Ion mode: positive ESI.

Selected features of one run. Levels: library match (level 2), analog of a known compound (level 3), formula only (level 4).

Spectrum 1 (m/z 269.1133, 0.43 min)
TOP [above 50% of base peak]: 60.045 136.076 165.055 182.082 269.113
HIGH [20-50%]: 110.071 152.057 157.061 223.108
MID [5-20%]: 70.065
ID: C12H16N2O5, [M+H]+: Ser-Tyr or an isomer (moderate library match). C(c1ccc(O)cc1)C(NC(=O)C(N)CO)C(=O)O. Compound class: Organic acids and derivatives > Carboxylic acids and derivatives.
Peak assignments: 60.045: C2H6NO+; 136.076: C8H10NO+; 165.055: C9H9O3+; 182.082: C9H12NO3+; 223.108: C11H15N2O3+; 269.113: precursor

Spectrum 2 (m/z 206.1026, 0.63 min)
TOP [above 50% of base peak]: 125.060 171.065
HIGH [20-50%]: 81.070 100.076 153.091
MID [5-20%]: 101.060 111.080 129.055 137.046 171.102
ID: Composition C8H16NO5+; not identified further.
Peak assignments: 81.070: C6H9+; 101.060: C5H9O2+; 111.080: C7H11O+; 125.060: C7H9O2+; 129.055: C6H9O3+; 171.065: C8H11O4+

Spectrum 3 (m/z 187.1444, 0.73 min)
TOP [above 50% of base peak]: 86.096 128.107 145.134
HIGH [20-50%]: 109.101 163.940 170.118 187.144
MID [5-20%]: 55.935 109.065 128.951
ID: Composition C9H19N2O2+; not identified further. Likely class: Carboxylic acids and derivatives.
Peak assignments: 86.096: C5H12N+; 109.065: C7H9O+; 109.101: C8H13+; 128.107: C7H14NO+; 145.134: C7H17N2O+; 170.118: C9H16NO2+; 187.144: precursor

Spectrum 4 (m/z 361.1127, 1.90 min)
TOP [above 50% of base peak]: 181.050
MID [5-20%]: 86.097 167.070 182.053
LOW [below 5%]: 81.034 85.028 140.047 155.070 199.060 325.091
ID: C15H21O10+; most likely C15H20O10 as [M+H]+. No structure assigned.
Peak assignments: 167.070: C9H11O3+; 181.050: C9H9O4+; 325.091: C15H17O8+
Candidates for C15H20O10 [M+H]+, with the chance of each: 32% COc1cc(C(=O)OCC2OC(O)C(O)C(O)C2O)cc(OC)c1O; 5% COc1cc(C(=O)C2(O)OC(CO)C(O)C(O)C2O)cc(OC)c1O; 3% COc1cc(C(=O)OCC(O)C(O)C(O)C(O)C=O)cc(OC)c1O (in silico); 60% other

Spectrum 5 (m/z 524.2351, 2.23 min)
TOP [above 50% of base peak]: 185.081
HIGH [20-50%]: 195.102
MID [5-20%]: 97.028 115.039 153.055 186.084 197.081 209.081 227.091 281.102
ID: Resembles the [M+NH4]+ spectrum of 2-[(3,4,5-trihydroxyoxan-2-yl)oxymethyl]-6-(3,4,5-trimethoxyphenoxy)oxane-3,4,5-triol (COc1cc(OC2OC(COC3OCC(O)C(O)C3O)C(O)C(O)C2O)cc(OC)c1OC, m/z 496.2025); the precursor differs by +C2H4. Ion C22H38NO13+, neutral C22H34O13. The formula is firmer than the structure.
Peak assignments: 97.028: C5H5O2+; 115.039: C5H7O3+; 153.055: C8H9O3+; 185.081: C9H13O4+; 195.102: C11H15O3+; 197.081: C10H13O4+; 209.081: C11H13O4+; 227.091: C11H15O5+; 281.102: C14H17O6+

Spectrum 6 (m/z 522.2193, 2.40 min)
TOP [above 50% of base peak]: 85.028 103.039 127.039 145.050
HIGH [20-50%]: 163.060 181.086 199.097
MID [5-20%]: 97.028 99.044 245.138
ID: C22H36NO13+; most likely C22H32O13 as [M+NH4]+. No structure assigned.
Peak assignments: 85.028: C4H5O2+; 97.028: C5H5O2+; 99.044: C5H7O2+; 103.039: C4H7O3+; 127.039: C6H7O3+; 145.050: C6H9O4+; 163.060: C6H11O5+; 181.086: C10H13O3+; 199.097: C10H15O4+; 245.138: C12H21O5+

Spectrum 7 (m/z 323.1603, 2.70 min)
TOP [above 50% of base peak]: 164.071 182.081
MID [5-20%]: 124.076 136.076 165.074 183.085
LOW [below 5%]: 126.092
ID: Ion formula probably C16H23N2O5+.
Peak assignments: 124.076: C7H10NO+; 136.076: C8H10NO+; 164.071: C9H10NO2+; 182.081: C9H12NO3+

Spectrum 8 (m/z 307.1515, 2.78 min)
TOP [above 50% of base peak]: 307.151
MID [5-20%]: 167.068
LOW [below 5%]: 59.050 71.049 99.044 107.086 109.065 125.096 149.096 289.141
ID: C15H24NaO5+; most likely C15H24O5 as [M+Na]+. No structure assigned.
Peak assignments: 59.050: C3H7O+; 71.049: C4H7O+; 99.044: C5H7O2+; 107.086: C8H11+; 109.065: C7H9O+; 125.096: C8H13O+; 149.096: C10H13O+; 167.068: C7H12NaO3+; 289.141: C15H22NaO4+; 307.151: precursor

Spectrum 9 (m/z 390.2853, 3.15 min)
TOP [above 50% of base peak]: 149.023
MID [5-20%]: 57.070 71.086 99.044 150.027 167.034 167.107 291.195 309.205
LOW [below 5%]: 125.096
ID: Composition C20H40NO6+; not identified further.
Peak assignments: 57.070: C4H9+; 71.086: C5H11+; 99.044: C5H7O2+; 125.096: C8H13O+; 149.023: C8H5O3+; 167.034: C8H7O4+; 167.107: C10H15O2+; 291.195: C18H27O3+; 309.205: C18H29O4+

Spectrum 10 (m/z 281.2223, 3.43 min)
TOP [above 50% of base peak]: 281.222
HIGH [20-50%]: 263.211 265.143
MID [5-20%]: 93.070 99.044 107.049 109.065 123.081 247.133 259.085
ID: Composition C16H29N2O2+; not identified further.
Peak assignments: 93.070: C7H9+; 99.044: C5H7O2+; 107.049: C7H7O+; 109.065: C7H9O+; 123.081: C8H11O+; 263.211: C16H27N2O+; 281.222: precursor

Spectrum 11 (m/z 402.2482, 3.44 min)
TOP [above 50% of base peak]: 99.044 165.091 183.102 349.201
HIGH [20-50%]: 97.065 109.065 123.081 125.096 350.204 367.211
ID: C20H36NO7+; most likely C20H32O7 as [M+NH4]+. No structure assigned.
Peak assignments: 97.065: C6H9O+; 99.044: C5H7O2+; 109.065: C7H9O+; 123.081: C8H11O+; 125.096: C8H13O+; 165.091: C10H13O2+; 183.102: C10H15O3+; 349.201: C20H29O5+; 367.211: C20H31O6+

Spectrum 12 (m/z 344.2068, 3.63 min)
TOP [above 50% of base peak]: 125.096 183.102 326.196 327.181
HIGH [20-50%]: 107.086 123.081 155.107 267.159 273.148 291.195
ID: Composition C17H30NO6+; not identified further.
Peak assignments: 107.086: C8H11+; 123.081: C8H11O+; 125.096: C8H13O+; 155.107: C9H15O2+; 183.102: C10H15O3+; 267.159: C15H23O4+; 273.148: C17H21O3+; 326.196: C17H28NO5+; 327.181: C17H27O6+

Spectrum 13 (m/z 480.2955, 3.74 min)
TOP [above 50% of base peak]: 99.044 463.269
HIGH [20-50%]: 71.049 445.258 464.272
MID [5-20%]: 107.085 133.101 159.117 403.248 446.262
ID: C26H42NO7+; most likely C26H38O7 as [M+NH4]+. No structure assigned.
Peak assignments: 71.049: C4H7O+; 99.044: C5H7O2+; 107.085: C8H11+; 133.101: C10H13+; 159.117: C12H15+; 403.248: C24H35O5+; 445.258: C26H37O6+; 463.269: C26H39O7+

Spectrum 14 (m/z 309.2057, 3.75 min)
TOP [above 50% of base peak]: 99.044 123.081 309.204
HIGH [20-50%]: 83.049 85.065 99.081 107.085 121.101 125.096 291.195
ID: Not annotated.

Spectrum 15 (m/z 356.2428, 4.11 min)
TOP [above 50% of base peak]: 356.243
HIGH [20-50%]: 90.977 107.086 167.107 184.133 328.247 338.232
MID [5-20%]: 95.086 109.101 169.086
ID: Composition C19H34NO5+; not identified further.
Peak assignments: 95.086: C7H11+; 107.086: C8H11+; 109.101: C8H13+; 167.107: C10H15O2+; 169.086: C9H13O3+; 184.133: C10H18NO2+; 328.247: C18H34NO4+; 338.232: C19H32NO4+; 356.243: precursor

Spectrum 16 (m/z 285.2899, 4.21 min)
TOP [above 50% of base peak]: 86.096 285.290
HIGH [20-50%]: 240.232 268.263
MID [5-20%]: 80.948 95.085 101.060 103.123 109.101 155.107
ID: C17H37N2O+; most likely C17H36N2O as [M+H]+. No structure assigned.
Peak assignments: 86.096: C5H12N+; 95.085: C7H11+; 103.123: C5H15N2+; 109.101: C8H13+; 240.232: C15H30NO+; 268.263: C17H34NO+; 285.290: precursor

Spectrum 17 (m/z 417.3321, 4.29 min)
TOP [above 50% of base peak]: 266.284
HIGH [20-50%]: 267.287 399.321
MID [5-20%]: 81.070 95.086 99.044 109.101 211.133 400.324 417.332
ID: Ion formula probably C22H45N2O5+.
Peak assignments: 81.070: C6H9+; 95.086: C7H11+; 99.044: C5H7O2+; 109.101: C8H13+; 211.133: C12H19O3+; 266.284: C18H36N+; 399.321: C22H43N2O4+; 417.332: precursor

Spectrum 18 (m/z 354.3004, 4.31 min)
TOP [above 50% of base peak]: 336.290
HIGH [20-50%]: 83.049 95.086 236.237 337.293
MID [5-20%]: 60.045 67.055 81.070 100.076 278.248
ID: C21H40NO3+; most likely C21H39NO3 as [M+H]+. No structure assigned.
Peak assignments: 60.045: C2H6NO+; 67.055: C5H7+; 81.070: C6H9+; 83.049: C5H7O+; 95.086: C7H11+; 100.076: C5H10NO+; 236.237: C16H30N+; 278.248: C18H32NO+; 336.290: C21H38NO2+

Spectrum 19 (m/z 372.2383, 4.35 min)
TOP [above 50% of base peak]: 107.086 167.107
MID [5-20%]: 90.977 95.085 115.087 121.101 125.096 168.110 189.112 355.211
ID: C19H34NO6+; most likely C19H30O6 as [M+NH4]+. No structure assigned.
Peak assignments: 95.085: C7H11+; 107.086: C8H11+; 121.101: C9H13+; 125.096: C8H13O+; 167.107: C10H15O2+; 189.112: C9H17O4+; 355.211: C19H31O6+

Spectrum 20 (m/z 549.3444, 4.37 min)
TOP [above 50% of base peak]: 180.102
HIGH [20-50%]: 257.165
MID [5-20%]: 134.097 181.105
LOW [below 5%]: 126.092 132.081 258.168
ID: No confident match or formula.

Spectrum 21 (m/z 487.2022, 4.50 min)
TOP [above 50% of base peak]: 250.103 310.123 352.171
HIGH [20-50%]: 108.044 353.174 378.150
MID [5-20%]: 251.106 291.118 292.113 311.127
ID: C29H28FN2O4+; most likely C29H27FN2O4 as [M+H]+. No structure assigned.
Peak assignments: 108.044: C6H6NO+; 250.103: C17H13FN+; 291.118: C20H16FO+
Candidates for C29H27FN2O4 [M+H]+, with the chance of each: 22% CC(C)c1c(C(=O)Nc2ccc(O)cc2)c(-c2ccccc2)c(-c2ccc(F)cc2)n1CCC(=O)O (in silico); 78% other

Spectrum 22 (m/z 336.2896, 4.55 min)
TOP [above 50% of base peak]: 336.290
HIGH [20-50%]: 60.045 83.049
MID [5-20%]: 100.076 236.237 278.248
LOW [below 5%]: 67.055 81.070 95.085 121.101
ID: Composition C21H38NO2+; not identified further.
Peak assignments: 60.045: C2H6NO+; 67.055: C5H7+; 81.070: C6H9+; 83.049: C5H7O+; 95.085: C7H11+; 100.076: C5H10NO+; 121.101: C9H13+; 236.237: C16H30N+; 278.248: C18H32NO+; 336.290: precursor

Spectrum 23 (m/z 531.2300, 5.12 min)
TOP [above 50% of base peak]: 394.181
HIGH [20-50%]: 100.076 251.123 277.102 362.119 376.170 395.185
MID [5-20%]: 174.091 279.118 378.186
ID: Not annotated.

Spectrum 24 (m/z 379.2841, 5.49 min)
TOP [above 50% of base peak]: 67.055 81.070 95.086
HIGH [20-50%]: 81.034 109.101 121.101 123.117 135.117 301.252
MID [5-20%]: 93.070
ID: C23H39O4+; most likely C23H38O4 as [M+H]+. No structure assigned.
Peak assignments: 67.055: C5H7+; 81.034: C5H5O+; 81.070: C6H9+; 93.070: C7H9+; 95.086: C7H11+; 109.101: C8H13+; 121.101: C9H13+; 123.117: C9H15+; 135.117: C10H15+; 301.252: C21H33O+
Candidates for C23H38O4 [M+H]+, with the chance of each: 18% Persenone A, CCCCCC=CCC=CCCCCCC=CC(=O)CC(O)COC(C)=O; 82% other

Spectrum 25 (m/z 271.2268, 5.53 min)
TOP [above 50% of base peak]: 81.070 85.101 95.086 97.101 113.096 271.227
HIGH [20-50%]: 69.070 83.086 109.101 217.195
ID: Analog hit: 9,10-Dihydroxystearic acid | CCCCCCCCC(O)C(O)CCCCCCCC(=O)O | [M+H-H2O]+ | delta -28.0313 | -C2H4. Ion formula C16H31O3+. Treat the relationship as a lead only.
Peak assignments: 69.070: C5H9+; 81.070: C6H9+; 83.086: C6H11+; 85.101: C6H13+; 95.086: C7H11+; 97.101: C7H13+; 109.101: C8H13+; 113.096: C7H13O+; 217.195: C16H25+; 271.227: precursor

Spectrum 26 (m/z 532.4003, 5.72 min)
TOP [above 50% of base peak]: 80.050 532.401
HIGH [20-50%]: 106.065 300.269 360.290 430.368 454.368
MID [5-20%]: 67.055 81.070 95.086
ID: The ion is best explained as C32H54NO5+.
Peak assignments: 67.055: C5H7+; 80.050: C5H6N+; 81.070: C6H9+; 95.086: C7H11+; 106.065: C7H8N+; 300.269: C21H34N+; 360.290: C23H38NO2+; 430.368: C28H48NO2+; 454.368: C30H48NO2+; 532.401: precursor

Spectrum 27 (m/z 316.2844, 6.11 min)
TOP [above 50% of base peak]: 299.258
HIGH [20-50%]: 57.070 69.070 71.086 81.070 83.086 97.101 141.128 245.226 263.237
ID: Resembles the [M+NH4]+ spectrum of Nephromopsic acid (CCCCCCCCCCCCCC1OC(=O)C(C)C1C(=O)O, m/z 344.2795); the precursor differs by -CO. That gives C18H34O3 ([M+NH4]+). The formula is firmer than the structure.
Peak assignments: 57.070: C4H9+; 69.070: C5H9+; 71.086: C5H11+; 81.070: C6H9+; 83.086: C6H11+; 97.101: C7H13+; 245.226: C18H29+; 263.237: C18H31O+; 299.258: C18H35O3+

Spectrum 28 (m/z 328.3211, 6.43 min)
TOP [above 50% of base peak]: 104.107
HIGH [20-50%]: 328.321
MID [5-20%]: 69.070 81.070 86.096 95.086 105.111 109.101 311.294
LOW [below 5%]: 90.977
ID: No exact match. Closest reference: Pentadecanoyl Ethanolamide, CCCCCCCCCCCCCCC(=O)NCCO ([M+H]+ 286.2741), shifted by +42.0470 (+C3H6). Ion C20H42NO2+, neutral C20H41NO2. The link is tentative.
Peak assignments: 69.070: C5H9+; 81.070: C6H9+; 95.086: C7H11+; 104.107: C5H14NO+; 109.101: C8H13+; 328.321: precursor

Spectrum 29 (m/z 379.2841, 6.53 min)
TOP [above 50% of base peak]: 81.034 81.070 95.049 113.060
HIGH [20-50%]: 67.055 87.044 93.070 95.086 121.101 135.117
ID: Composition C23H39O4+; not identified further.
Peak assignments: 67.055: C5H7+; 81.034: C5H5O+; 81.070: C6H9+; 87.044: C4H7O2+; 93.070: C7H9+; 95.049: C6H7O+; 95.086: C7H11+; 113.060: C6H9O2+; 121.101: C9H13+; 135.117: C10H15+

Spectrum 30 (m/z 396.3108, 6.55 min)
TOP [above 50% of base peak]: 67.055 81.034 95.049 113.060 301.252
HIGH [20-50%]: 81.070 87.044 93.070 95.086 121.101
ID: Composition C23H42NO4+; not identified further.
Peak assignments: 67.055: C5H7+; 81.034: C5H5O+; 81.070: C6H9+; 87.044: C4H7O2+; 93.070: C7H9+; 95.049: C6H7O+; 95.086: C7H11+; 113.060: C6H9O2+; 121.101: C9H13+; 301.252: C21H33O+
